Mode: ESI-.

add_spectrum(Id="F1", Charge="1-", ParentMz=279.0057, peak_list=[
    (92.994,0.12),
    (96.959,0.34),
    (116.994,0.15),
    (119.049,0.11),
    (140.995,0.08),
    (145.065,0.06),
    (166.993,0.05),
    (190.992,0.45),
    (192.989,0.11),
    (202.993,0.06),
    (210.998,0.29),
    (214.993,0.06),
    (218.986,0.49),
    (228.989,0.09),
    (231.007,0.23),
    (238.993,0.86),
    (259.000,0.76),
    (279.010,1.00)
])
Not annotated. Elutes at 395 s. Collision energy 40.

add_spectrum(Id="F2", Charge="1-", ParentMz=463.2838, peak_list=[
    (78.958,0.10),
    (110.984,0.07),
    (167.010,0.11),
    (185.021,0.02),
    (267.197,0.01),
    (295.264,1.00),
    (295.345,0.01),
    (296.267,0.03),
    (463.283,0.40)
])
Ion C23H44O7P-, likely [M-H]- of C23H45O7P; structure open. Likely class: Glycerophospholipids. (p = 0.94). Elutes at 424 s. Collision energy 40.
Peak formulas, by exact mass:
- 463.283 = C23H44O7P- precursor
- 295.264 = C19H35O2-
- 167.010 = C4H8O5P-
- 110.984 = CH4O4P-
- 78.958 = O3P-

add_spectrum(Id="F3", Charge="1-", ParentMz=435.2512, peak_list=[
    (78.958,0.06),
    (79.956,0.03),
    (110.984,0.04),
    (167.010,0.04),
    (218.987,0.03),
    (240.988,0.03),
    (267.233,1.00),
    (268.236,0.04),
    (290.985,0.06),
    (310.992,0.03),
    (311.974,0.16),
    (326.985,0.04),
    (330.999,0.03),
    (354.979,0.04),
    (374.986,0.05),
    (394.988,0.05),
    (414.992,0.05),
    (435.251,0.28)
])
Ion C21H40O7P-, likely [M-H]- of C21H41O7P; structure open. Likely class: Glycerophospholipids. (p = 0.93). Elutes at 393 s. Collision energy 40.
Peak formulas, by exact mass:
- 435.251 = C21H40O7P- precursor
- 267.233 = C17H31O2-
- 167.010 = C4H8O5P-
- 110.984 = CH4O4P-
- 78.958 = O3P-
Structure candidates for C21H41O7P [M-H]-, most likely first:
- CCCCCCCC=CCCCCCCCC(=O)OCC(O)COP(=O)(O)OC (in silico) 0.13
- other 0.87

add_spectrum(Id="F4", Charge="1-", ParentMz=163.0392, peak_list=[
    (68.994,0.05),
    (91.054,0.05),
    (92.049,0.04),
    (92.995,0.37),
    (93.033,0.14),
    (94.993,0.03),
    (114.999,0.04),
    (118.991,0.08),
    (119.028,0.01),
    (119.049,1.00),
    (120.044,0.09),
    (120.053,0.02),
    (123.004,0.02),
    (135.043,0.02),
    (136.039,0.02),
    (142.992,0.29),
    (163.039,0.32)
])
Ion C9H7O3-, likely [M-H]- of C9H8O3; structure open. (p = 0.96). Elutes at 347 s. Collision energy 40.
Peak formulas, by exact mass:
- 163.039 = C9H7O3- precursor
- 119.049 = C8H7O- (CO2 lost)
- 93.033 = C6H5O- (C3H2O2 lost)
- 91.054 = C7H7- (C2O3 lost)
Structure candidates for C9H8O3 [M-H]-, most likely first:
- 3-hydroxycinnamic acid, O=C(O)C=Cc1cccc(O)c1 0.07
- 4-Acetylbenzoic acid, CC(=O)c1ccc(C(=O)O)cc1 0.05
- 3-oxo-3-phenylpropionic acid, O=C(O)CC(=O)c1ccccc1 0.05
- p-coumaric acid, O=C(O)C=Cc1ccc(O)cc1 0.04
- other 0.79

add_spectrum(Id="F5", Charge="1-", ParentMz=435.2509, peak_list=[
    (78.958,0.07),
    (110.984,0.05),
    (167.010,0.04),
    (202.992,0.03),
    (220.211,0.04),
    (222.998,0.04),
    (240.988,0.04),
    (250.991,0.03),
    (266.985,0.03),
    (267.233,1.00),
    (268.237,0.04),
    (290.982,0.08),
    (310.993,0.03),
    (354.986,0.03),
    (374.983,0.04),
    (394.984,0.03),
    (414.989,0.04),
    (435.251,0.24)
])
Ion C21H40O7P-, likely [M-H]- of C21H41O7P; structure open. Likely class: Glycerophospholipids. (p = 0.97). Elutes at 372 s. Collision energy 40.
Peak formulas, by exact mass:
- 435.251 = C21H40O7P- precursor
- 267.233 = C17H31O2-
- 167.010 = C4H8O5P-
- 110.984 = CH4O4P-
- 78.958 = O3P-
Structure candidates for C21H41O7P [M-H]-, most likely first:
- CCCCCCCC=CCCCCCCCC(=O)OCC(O)COP(=O)(O)OC (in silico) 0.13
- other 0.87

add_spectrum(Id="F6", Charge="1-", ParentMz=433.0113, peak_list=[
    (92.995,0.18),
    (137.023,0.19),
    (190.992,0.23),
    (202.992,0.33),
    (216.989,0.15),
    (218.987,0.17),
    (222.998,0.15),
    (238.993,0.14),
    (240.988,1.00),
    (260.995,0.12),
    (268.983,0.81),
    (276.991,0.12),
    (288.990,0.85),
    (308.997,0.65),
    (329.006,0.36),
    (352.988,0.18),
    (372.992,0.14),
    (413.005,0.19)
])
Unassigned. Elutes at 363 s. Collision energy 40.

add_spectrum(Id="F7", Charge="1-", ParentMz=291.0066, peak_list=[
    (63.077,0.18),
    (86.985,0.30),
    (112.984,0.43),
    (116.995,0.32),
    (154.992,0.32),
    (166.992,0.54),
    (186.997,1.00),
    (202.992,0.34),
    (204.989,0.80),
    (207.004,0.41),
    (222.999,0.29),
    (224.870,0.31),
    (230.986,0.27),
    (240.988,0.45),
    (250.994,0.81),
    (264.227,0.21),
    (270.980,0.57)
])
No confident match or formula. Elutes at 430 s. Collision energy 40.

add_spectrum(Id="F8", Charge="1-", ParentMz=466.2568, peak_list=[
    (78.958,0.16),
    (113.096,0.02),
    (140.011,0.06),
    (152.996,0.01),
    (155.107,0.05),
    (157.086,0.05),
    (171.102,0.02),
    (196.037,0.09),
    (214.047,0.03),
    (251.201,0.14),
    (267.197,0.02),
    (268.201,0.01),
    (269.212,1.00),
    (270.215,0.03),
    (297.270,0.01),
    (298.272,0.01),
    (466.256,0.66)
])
Composition C21H41NO8P-; not identified further. Likely class: Glycerophospholipids. (p = 0.99). Elutes at 420 s. Collision energy 40.
Peak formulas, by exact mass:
- 466.256 = C21H41NO8P- precursor
- 269.212 = C16H29O3-
- 251.201 = C16H27O2-
- 196.037 = C5H11NO5P-
- 157.086 = C8H13O3-
- 155.107 = C9H15O2-
- 140.011 = C2H7NO4P-
- 78.958 = O3P-

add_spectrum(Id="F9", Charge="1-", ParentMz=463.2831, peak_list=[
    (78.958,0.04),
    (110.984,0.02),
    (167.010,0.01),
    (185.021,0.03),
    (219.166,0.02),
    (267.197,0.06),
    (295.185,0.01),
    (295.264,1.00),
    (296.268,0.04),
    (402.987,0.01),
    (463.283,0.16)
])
Ion C23H44O7P-, likely [M-H]- of C23H45O7P; structure open. Likely class: Glycerophospholipids. (p = 0.94). Elutes at 404 s. Collision energy 40.
Peak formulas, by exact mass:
- 463.283 = C23H44O7P- precursor
- 295.264 = C19H35O2-
- 267.197 = C16H27O3-

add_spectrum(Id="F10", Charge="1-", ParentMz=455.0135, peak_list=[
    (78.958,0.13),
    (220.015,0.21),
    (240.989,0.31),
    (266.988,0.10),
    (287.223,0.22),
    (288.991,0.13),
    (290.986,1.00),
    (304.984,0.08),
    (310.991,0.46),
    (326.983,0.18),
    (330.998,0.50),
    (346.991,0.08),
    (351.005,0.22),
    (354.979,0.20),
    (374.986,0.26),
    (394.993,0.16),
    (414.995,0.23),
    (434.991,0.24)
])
Not annotated. Elutes at 386 s. Collision energy 40.

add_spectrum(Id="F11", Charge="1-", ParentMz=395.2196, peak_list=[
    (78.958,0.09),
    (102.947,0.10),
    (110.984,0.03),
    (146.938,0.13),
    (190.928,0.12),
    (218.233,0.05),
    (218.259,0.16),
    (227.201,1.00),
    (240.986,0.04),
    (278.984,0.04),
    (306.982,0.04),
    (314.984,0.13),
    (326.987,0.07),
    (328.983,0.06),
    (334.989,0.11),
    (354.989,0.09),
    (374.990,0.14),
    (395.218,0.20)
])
Ion C18H36O7P-, likely [M-H]- of C18H37O7P; structure open. Likely class: Glycerophospholipids. (p = 0.94). Elutes at 423 s. Collision energy 40.
Peak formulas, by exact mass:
- 395.218 = C18H36O7P- precursor
- 227.201 = C14H27O2-
- 78.958 = O3P-
Structure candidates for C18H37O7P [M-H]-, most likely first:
- (2-methoxy-3-phosphonooxypropyl) tetradecanoate, CCCCCCCCCCCCCC(=O)OCC(COP(=O)(O)O)OC 0.11
- CCCCCCCCCCCCCC(=O)OCC(O)COP(=O)(O)OC (in silico) 0.09
- CCCCCCCCCCCCCC(=O)OC(CO)COP(=O)(O)OC (in silico) 0.03
- other 0.77

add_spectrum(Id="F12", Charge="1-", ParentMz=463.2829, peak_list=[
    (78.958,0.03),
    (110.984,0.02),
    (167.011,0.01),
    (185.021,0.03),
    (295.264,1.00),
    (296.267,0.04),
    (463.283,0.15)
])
Ion C23H44O7P-, likely [M-H]- of C23H45O7P; structure open. Likely class: Glycerophospholipids. (p = 0.94). Elutes at 352 s. Collision energy 40.
Peak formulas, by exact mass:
- 463.283 = C23H44O7P- precursor
- 295.264 = C19H35O2-

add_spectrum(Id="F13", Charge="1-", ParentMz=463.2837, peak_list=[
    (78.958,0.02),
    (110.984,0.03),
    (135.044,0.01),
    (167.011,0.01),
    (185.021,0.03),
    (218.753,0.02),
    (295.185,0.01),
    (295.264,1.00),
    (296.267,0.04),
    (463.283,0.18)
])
Ion C23H44O7P-, likely [M-H]- of C23H45O7P; structure open. Likely class: Glycerophospholipids. (p = 0.94). Elutes at 393 s. Collision energy 40.
Peak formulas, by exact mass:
- 463.283 = C23H44O7P- precursor
- 295.264 = C19H35O2-

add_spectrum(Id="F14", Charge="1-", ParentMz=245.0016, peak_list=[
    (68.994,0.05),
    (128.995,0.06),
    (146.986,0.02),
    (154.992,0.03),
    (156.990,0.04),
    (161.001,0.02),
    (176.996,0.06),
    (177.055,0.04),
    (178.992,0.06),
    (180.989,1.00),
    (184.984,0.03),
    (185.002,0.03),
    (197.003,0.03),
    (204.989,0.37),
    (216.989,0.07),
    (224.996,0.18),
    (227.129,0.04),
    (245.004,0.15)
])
Composition C6H4F6NaO2-; not identified further. This ion alone may not settle the call. (p = 0.97). Elutes at 352 s. Collision energy 40.
Peak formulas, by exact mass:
- 180.989 = C4H2F4NaO2- (C2H2F2 lost)
- 178.992 = C4HF6O- (C2H3NaO lost)
- 176.996 = C4H2F5O2- (C2H2FNa lost)

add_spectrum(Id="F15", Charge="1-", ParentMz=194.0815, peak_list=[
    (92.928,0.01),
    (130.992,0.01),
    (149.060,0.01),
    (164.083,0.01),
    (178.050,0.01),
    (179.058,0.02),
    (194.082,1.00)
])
Ion C10H12NO3-, likely [M-H]- of C10H13NO3; structure open. (p = 0.97). Elutes at 423 s. Collision energy 40.
Peak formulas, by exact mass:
- 194.082 = C10H12NO3- precursor
- 179.058 = C9H9NO3-•
- 178.050 = C9H8NO3- (CH4 lost)
- 149.060 = C9H9O2- (CH3NO lost)
Structure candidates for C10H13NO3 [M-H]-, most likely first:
- 2-tert-butyl-4-nitrophenol, CC(C)(C)c1cc([N+](=O)[O-])ccc1O 0.15
- other 0.85

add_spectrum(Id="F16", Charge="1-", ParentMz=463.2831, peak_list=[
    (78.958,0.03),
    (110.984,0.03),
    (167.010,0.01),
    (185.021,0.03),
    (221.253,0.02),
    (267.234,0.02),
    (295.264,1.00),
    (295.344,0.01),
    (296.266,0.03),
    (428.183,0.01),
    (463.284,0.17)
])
Ion C23H44O7P-, likely [M-H]- of C23H45O7P; structure open. Likely class: Glycerophospholipids. (p = 0.94). Elutes at 342 s. Collision energy 40.
Peak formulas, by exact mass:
- 463.284 = C23H44O7P- precursor
- 295.264 = C19H35O2-

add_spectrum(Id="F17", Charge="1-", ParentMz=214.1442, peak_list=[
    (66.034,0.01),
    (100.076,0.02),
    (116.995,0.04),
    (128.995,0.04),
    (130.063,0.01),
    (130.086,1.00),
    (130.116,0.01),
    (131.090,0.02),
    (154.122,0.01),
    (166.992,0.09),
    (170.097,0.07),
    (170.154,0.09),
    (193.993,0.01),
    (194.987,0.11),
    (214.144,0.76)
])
Ion C11H20NO3-, likely [M-H]- of C11H21NO3; structure open. Likely class: Carboxylic acids and derivatives. (p = 0.99). Elutes at 369 s. Collision energy 40.
Peak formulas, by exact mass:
- 214.144 = C11H20NO3- precursor
- 170.154 = C10H20NO- (CO2 lost)
- 130.086 = C6H12NO2- (C5H8O lost)
Structure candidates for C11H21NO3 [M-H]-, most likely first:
- 4-methyl-2-(pentanoylamino)pentanoic acid, CCCCC(=O)NC(CC(C)C)C(=O)O (in silico) 0.07
- 4-methyl-2-(2-methylbutanoylamino)pentanoic acid, CCC(C)C(=O)NC(CC(C)C)C(=O)O 0.04
- other 0.89

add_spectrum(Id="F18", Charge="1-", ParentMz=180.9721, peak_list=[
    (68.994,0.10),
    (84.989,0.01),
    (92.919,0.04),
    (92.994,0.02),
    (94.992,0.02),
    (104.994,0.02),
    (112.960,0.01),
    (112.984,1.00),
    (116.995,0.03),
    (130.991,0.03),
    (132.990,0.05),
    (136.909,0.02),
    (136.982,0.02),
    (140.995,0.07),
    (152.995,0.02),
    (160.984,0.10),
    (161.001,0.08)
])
No annotation. Elutes at 374 s. Collision energy 40.

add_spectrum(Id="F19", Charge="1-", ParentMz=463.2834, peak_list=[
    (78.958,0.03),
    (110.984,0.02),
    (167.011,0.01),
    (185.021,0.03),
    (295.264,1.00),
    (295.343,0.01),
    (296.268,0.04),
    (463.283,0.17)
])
Ion C23H44O7P-, likely [M-H]- of C23H45O7P; structure open. Likely class: Glycerophospholipids. (p = 0.94). Elutes at 372 s. Collision energy 40.
Peak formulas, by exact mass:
- 463.283 = C23H44O7P- precursor
- 295.264 = C19H35O2-

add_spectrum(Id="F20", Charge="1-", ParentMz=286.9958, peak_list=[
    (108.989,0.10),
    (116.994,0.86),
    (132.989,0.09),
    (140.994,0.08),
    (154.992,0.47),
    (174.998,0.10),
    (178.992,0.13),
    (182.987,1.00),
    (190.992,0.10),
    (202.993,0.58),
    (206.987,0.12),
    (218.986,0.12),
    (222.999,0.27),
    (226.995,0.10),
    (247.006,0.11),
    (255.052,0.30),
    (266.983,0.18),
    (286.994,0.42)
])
No annotation. Elutes at 340 s. Collision energy 40.

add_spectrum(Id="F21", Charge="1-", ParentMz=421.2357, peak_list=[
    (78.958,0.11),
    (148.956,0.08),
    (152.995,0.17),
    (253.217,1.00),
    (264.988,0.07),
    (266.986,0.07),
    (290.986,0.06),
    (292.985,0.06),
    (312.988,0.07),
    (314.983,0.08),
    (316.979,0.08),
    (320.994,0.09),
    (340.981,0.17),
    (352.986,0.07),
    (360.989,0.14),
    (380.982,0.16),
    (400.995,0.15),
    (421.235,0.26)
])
Ion C20H38O7P-, likely [M-H]- of C20H39O7P; structure open. Likely class: Glycerophospholipids. (p = 0.97). Elutes at 401 s. Collision energy 40.
Peak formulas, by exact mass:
- 421.235 = C20H38O7P- precursor
- 253.217 = C16H29O2-
- 152.995 = C3H6O5P-
- 78.958 = O3P-

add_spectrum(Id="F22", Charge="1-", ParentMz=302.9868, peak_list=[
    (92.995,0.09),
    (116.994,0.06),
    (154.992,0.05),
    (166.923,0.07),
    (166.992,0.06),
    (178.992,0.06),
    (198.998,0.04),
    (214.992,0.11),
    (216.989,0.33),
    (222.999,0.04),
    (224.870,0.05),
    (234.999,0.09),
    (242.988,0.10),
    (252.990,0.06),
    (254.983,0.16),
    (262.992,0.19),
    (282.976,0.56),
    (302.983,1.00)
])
Not annotated. Elutes at 406 s. Collision energy 40.

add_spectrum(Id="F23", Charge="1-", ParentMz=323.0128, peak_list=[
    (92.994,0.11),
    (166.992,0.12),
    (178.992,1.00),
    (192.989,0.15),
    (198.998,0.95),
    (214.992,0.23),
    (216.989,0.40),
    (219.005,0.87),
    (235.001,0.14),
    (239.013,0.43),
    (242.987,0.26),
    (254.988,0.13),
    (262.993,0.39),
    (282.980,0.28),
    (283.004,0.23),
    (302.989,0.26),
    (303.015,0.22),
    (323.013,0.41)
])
Level 4: C8H11F3O8P-. Elutes at 363 s. Collision energy 40.
Peak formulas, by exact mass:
- 323.013 = C8H11F3O8P- precursor
- 282.980 = C5H7F3O8P- (C3H4 lost)
- 262.993 = C6H7F3O6P- (C2H4O2 lost)
- 254.988 = C4H7F3O7P- (C4H4O lost)
- 239.013 = C4H10F2O7P- (C4HFO lost)
- 235.001 = C4H9FO8P- (C4H2F2 lost)
- 216.989 = C7H6O6P-
- 198.998 = C2H7F3O5P-
- 192.989 = C5H6O6P-
- 178.992 = C2H6F2O5P-
- 166.992 = CH6F2O5P-
- 92.994 = C3F3-

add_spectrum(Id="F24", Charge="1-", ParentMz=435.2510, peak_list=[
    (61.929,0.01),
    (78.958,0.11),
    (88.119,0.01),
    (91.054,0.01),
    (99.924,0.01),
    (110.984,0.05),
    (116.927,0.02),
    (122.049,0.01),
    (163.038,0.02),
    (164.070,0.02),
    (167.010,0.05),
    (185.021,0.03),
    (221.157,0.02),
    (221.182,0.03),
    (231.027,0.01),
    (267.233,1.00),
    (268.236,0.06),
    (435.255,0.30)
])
Lipid LPA 18:1 (C21H41O7P, [M-H]-); chains and positions are not fixed. (p = 0.94). Elutes at 340 s. Collision energy 40.
Peak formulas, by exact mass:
- 267.233 = C17H31O2-
- 167.010 = C4H8O5P-
- 110.984 = CH4O4P-
- 78.958 = O3P-

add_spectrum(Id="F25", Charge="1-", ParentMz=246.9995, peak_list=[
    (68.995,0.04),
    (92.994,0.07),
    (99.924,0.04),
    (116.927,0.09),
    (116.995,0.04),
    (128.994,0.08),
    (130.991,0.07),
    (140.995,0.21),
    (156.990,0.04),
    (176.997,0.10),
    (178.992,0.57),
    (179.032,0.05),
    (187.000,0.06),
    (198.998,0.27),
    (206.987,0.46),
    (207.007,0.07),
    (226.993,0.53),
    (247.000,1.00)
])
Ion C8H2F7O-, likely [M-H]- of C8H3F7O; structure open. (p = 0.90). Elutes at 364 s. Collision energy 40.
Peak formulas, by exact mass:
- 247.000 = C8H2F7O- precursor
- 226.993 = C8HF6O- (HF lost)
- 176.997 = C7HF4O- (CHF3 lost)
- 116.995 = C5F3-
- 92.994 = C3F3-
- 68.995 = CF3-
Structure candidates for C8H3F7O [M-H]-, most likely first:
- 4-fluoro-3,5-bis(trifluoromethyl)phenol, Oc1cc(C(F)(F)F)c(F)c(C(F)(F)F)c1 0.10
- 2-fluoro-3,5-bis(trifluoromethyl)phenol, Oc1cc(C(F)(F)F)cc(C(F)(F)F)c1F 0.08
- 3-fluoro-4,5-bis(trifluoromethyl)phenol, Oc1cc(F)c(C(F)(F)F)c(C(F)(F)F)c1 0.07
- 2-fluoro-3,4-bis(trifluoromethyl)phenol, Oc1ccc(C(F)(F)F)c(C(F)(F)F)c1F 0.04
- 3-fluoro-2,5-bis(trifluoromethyl)phenol, Oc1cc(C(F)(F)F)cc(F)c1C(F)(F)F 0.04
- other 0.67

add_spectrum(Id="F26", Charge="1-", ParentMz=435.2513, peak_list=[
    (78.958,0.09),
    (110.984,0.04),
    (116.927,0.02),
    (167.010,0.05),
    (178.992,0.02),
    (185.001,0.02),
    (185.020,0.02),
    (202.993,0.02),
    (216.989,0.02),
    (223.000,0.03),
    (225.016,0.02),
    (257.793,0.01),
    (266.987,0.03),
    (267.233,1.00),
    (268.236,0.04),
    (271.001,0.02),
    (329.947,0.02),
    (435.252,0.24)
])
Lipid LPA 18:1 (C21H41O7P, [M-H]-); chains and positions are not fixed. (p = 0.93). Elutes at 351 s. Collision energy 40.
Peak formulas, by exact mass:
- 435.252 = C21H40O7P- precursor
- 267.233 = C17H31O2-
- 167.010 = C4H8O5P-
- 78.958 = O3P-

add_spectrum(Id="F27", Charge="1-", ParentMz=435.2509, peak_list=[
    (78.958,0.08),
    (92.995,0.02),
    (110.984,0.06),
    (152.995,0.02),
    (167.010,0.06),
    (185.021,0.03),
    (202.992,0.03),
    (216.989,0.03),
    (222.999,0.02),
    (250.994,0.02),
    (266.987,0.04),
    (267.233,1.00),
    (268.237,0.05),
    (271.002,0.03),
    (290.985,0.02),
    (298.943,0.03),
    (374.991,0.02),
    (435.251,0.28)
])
Ion C21H40O7P-, likely [M-H]- of C21H41O7P; structure open. Likely class: Glycerophospholipids. (p = 0.96). Elutes at 362 s. Collision energy 40.
Peak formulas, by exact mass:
- 435.251 = C21H40O7P- precursor
- 267.233 = C17H31O2-
- 167.010 = C4H8O5P-
- 110.984 = CH4O4P-
- 78.958 = O3P-
Structure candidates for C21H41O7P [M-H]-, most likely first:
- CCCCCCCC=CCCCCCCCC(=O)OCC(O)COP(=O)(O)OC (in silico) 0.13
- other 0.87

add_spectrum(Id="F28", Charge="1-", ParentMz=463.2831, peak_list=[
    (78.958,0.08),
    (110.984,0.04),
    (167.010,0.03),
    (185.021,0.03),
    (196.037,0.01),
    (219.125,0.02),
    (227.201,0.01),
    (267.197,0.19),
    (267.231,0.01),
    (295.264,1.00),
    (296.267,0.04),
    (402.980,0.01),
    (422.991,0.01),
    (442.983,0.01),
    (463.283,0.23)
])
Ion C23H44O7P-, likely [M-H]- of C23H45O7P; structure open. Likely class: Glycerophospholipids. (p = 0.93). Elutes at 414 s. Collision energy 40.
Peak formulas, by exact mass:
- 463.283 = C23H44O7P- precursor
- 295.264 = C19H35O2-
- 110.984 = CH4O4P-
- 78.958 = O3P-

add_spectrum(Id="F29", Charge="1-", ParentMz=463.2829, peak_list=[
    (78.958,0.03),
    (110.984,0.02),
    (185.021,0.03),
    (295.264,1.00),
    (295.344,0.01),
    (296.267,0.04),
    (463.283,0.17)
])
Ion C23H44O7P-, likely [M-H]- of C23H45O7P; structure open. Likely class: Glycerophospholipids. (p = 0.94). Elutes at 362 s. Collision energy 40.
Peak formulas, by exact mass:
- 463.283 = C23H44O7P- precursor
- 295.264 = C19H35O2-

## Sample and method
Organism or sample type: Edwardsiella tarda
Acquired on: Agilent 6470A
Material: Bacterial cells
Strain: ATCC 15947
Time: 5 h
Treatment: control (no arginine)
Medium: M9 minimal medium
Sample: sample source: Wild-type
Data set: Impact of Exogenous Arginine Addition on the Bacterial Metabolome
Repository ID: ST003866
